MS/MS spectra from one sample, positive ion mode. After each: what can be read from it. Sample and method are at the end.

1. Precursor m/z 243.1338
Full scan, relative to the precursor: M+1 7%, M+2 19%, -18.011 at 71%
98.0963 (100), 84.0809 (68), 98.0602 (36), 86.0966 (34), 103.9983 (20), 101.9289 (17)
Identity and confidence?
Ion formula C11H19N2O4+; adduct and structure open. Retention 14.0 min. Collision energy 50.
Peaks: 84.0809: C5H10N+; 86.0966: C5H12N+; 98.0602: C5H8NO+; 98.0963: C6H12N+; 103.9983: C2H2NO4+

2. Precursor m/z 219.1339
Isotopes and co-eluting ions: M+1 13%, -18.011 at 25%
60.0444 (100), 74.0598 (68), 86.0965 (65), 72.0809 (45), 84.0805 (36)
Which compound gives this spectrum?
C9H19N2O4+; most likely C9H18N2O4 as [M+H]+. No structure assigned. Class: Carboxylic acids and derivatives. Retention 14.0 min. Collision energy 50.
Chance of each structure for C9H18N2O4 [M+H]+: Leu-Ser, CC(C)CC(N)C(=O)NC(CO)C(=O)O, p=6%; Serylleucine, CC(C)CC(NC(=O)C(N)CO)C(=O)O, p=6%; none of these, p=88%
Peaks: 60.0444: C2H6NO+; 72.0809: C4H10N+; 74.0598: C3H8NO+; 84.0805: C5H10N+; 86.0965: C5H12N+

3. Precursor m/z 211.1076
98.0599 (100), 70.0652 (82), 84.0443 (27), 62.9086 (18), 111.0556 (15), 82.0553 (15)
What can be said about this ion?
Ion formula C10H15N2O3+; adduct and structure open. Retention 14.0 min. Collision energy 50.
Peaks: 70.0652: C4H8N+; 84.0443: C4H6NO+; 98.0599: C5H8NO+; 111.0556: C5H7N2O+

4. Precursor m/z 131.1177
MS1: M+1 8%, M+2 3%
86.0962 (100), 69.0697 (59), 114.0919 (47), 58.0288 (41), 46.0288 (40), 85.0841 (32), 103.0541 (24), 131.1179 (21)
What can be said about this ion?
C6H15N2O+; most likely C6H14N2O as [M+H]+. No structure assigned. Class: Carboxylic acids and derivatives. Retention 14.0 min. Collision energy 50.
Chance of each structure for C6H14N2O [M+H]+: N-(5-aminopentyl)formamide, NCCCCCNC=O, p=45%; none of these, p=55%
Peaks: 46.0288: CH4NO+; 58.0288: C2H4NO+; 69.0697: C5H9+; 86.0962: C5H12N+; 114.0919: C6H12NO+; 131.1179: C6H15N2O+ (precursor)

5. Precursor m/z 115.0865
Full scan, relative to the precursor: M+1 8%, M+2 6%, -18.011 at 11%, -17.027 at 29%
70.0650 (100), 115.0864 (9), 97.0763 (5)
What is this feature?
Ion formula C5H11N2O+; adduct and structure open. Class: Carboxylic acids and derivatives. Retention 14.0 min. Collision energy 50.
Chance of each structure: 3-aminopiperidin-2-one, NC1CCCNC1=O as [M+H]+, p=27%; Ornithine, NCCCC(N)C(=O)O as [M+H-H2O]+, p=27%; prolinamide, NC(=O)C1CCCN1 as [M+H]+, p=7%; none of these, p=39%
Peaks: 70.0650: C4H8N+; 97.0763: C5H9N2+; 115.0864: C5H11N2O+ (precursor)

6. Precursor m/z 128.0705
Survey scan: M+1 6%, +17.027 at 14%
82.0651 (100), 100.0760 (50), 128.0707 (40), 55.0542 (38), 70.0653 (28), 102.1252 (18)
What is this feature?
C6H10NO2+; most likely C6H9NO2 as [M+H]+. No structure assigned. Retention 14.0 min. Collision energy 50.
Peaks: 55.0542: C4H7+; 70.0653: C4H8N+; 82.0651: C5H8N+; 100.0760: C5H10NO+; 128.0707: C6H10NO2+ (precursor)

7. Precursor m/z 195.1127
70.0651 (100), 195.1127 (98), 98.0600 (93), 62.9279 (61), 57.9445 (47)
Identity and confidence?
Ion formula C10H15N2O2+; adduct and structure open. Class: Carboxylic acids and derivatives. Retention 14.1 min. Collision energy 50.
Peaks: 70.0651: C4H8N+; 98.0600: C5H8NO+; 195.1127: C10H15N2O2+ (precursor)

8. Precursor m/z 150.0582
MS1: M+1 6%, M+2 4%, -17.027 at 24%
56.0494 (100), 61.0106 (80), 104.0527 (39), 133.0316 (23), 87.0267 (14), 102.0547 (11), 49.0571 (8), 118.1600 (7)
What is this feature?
[M+H]+ of Methionine (C5H11NO2S); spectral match. CSCCC(N)C(=O)O. Belongs to Organic acids and derivatives > Carboxylic acids and derivatives. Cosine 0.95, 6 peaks. Retention 14.1 min. Collision energy 50.
Peaks: 56.0494: C3H6N+; 61.0106: C2H5S+; 87.0267: C4H7S+; 102.0547: C4H8NO2+; 104.0527: C4H10NS+; 133.0316: C5H9O2S+

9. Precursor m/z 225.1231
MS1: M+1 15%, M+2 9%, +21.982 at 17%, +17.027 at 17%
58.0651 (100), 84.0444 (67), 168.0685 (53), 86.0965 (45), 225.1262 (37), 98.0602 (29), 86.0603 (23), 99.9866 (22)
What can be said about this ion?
Ion formula C11H17N2O3+; adduct and structure open. Retention 14.1 min. Collision energy 50.
Peaks: 58.0651: C3H8N+; 84.0444: C4H6NO+; 86.0603: C4H8NO+; 86.0965: C5H12N+; 98.0602: C5H8NO+

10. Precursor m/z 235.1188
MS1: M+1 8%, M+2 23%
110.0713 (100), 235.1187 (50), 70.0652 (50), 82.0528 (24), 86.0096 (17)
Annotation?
C11H14N4O2, seen as [M+H]+; assigned to Cyclo(his-pro), O=C1C(Cc2cnc[nH]2)N=C(O)C2CCCN12. Class: Carboxylic acids and derivatives. Retention 14.1 min. Collision energy 50.
Chance of each structure for C11H14N4O2 [M+H]+: Cyclo(his-pro), O=C1C(Cc2cnc[nH]2)N=C(O)C2CCCN12, p=96%; none of these, p=4%
Peaks: 70.0652: C4H8N+ pyrrolinium (proline/pyrrolidine immonium); 110.0713: C5H8N3+ histidine immonium; 235.1187: C11H15N4O2+ (precursor)

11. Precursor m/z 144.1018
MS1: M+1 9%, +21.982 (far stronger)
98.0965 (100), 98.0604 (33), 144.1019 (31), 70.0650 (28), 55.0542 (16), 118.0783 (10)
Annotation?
Ion formula C7H14NO2+; adduct and structure open. Retention 14.1 min. Collision energy 50.
Peaks: 55.0542: C4H7+; 70.0650: C4H8N+; 98.0604: C5H8NO+; 98.0965: C6H12N+; 144.1019: C7H14NO2+ (precursor)

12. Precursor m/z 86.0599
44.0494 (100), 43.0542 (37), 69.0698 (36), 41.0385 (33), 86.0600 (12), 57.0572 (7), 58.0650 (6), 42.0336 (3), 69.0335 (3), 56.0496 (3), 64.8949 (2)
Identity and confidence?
C4H8NO+; most likely C4H7NO as [M+H]+. No structure assigned. Retention 14.1 min. Collision energy 50.
Chance of each structure for C4H7NO [M+H]+: pyrrolidin-3-one, O=C1CCNC1, p=10%; 2-methylazetidin-3-one, CC1NCC1=O, p=3%; none of these, p=87%
Peaks: 41.0385: C3H5+; 43.0542: C3H7+; 44.0494: C2H6N+; 58.0650: C3H8N+; 86.0600: C4H8NO+ (precursor)

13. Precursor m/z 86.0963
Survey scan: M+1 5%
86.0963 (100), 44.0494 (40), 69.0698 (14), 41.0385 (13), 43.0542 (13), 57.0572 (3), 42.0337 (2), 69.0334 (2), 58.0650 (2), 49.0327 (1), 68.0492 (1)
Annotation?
Ion formula C5H12N+; adduct and structure open. May be an in-source fragment. Retention 14.1 min. Collision energy 50.
Peaks: 41.0385: C3H5+; 42.0337: C2H4N+; 43.0542: C3H7+; 44.0494: C2H6N+; 69.0698: C5H9+; 86.0963: C5H12N+ (precursor)

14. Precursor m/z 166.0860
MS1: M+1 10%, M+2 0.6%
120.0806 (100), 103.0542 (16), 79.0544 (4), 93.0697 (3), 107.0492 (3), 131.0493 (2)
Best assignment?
[M+H]+ of Phenylalanine (C9H11NO2); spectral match. NC(Cc1ccccc1)C(=O)O No standard was run, so an isomer is possible. Belongs to Organic acids and derivatives > Carboxylic acids and derivatives. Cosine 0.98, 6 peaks. Retention 14.1 min. Collision energy 50.
Peaks: 79.0544: C6H7+; 93.0697: C7H9+; 103.0542: C8H7+; 107.0492: C7H7O+; 120.0806: C8H10N+; 131.0493: C9H7O+

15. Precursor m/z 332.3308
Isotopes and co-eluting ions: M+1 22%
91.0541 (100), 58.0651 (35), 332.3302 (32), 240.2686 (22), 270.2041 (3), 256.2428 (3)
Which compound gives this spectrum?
Ion formula C23H42N+; adduct and structure open. Class: Benzene and substituted derivatives. Retention 14.1 min. Collision energy 50.
Peaks: 58.0651: C3H8N+; 91.0541: C7H7+; 240.2686: C16H34N+; 332.3302: C23H42N+ (precursor)

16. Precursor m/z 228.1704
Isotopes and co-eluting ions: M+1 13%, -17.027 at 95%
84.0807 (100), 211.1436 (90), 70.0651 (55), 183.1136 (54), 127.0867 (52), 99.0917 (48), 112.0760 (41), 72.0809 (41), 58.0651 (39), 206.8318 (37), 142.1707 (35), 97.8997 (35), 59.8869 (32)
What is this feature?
Ion formula C11H22N3O2+; adduct and structure open. Retention 14.1 min. Collision energy 50.
Peaks: 58.0651: C3H8N+; 70.0651: C4H8N+; 72.0809: C4H10N+; 84.0807: C5H10N+; 99.0917: C5H11N2+; 112.0760: C6H10NO+; 127.0867: C6H11N2O+; 183.1136: C9H15N2O2+; 211.1436: C11H19N2O2+

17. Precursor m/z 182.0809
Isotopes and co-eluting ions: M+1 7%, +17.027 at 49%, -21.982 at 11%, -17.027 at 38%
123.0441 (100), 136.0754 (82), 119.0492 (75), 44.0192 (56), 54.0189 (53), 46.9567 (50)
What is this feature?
C9H12NO3+; most likely C9H11NO3 as [M+H]+. No structure assigned. Retention 14.1 min. Collision energy 50.
Chance of each structure for C9H11NO3 [M+H]+: o-Tyrosine, NC(Cc1ccccc1O)C(=O)O, p=29%; Tyrosine, NC(Cc1ccc(O)cc1)C(=O)O, p=10%; 3-Hydroxyphenylalanine, NC(Cc1cccc(O)c1)C(=O)O, p=3%; none of these, p=58%
Peaks: 119.0492: C8H7O+; 123.0441: C7H7O2+; 136.0754: C8H10NO+

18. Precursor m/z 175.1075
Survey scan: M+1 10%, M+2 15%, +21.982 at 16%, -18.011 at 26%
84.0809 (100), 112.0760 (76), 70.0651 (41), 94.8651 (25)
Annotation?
Ion formula C7H15N2O3+; adduct and structure open. Class: Carboxylic acids and derivatives. Retention 14.1 min. Collision energy 50.
Chance of each structure for C7H14N2O3 [M+H]+: N-epsilon-Formyl-L-lysine, NC(CCCCNC=O)C(=O)O, p=20%; none of these, p=80%
Peaks: 70.0651: C4H8N+; 84.0809: C5H10N+; 112.0760: C6H10NO+

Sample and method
Source: Escherichia coli
Instrument: Thermo Orbitrap Exploris 240
Material: culture supernatant
Time: 4 h
Dose: 4x MIC
Strain: clinical isolate
Study: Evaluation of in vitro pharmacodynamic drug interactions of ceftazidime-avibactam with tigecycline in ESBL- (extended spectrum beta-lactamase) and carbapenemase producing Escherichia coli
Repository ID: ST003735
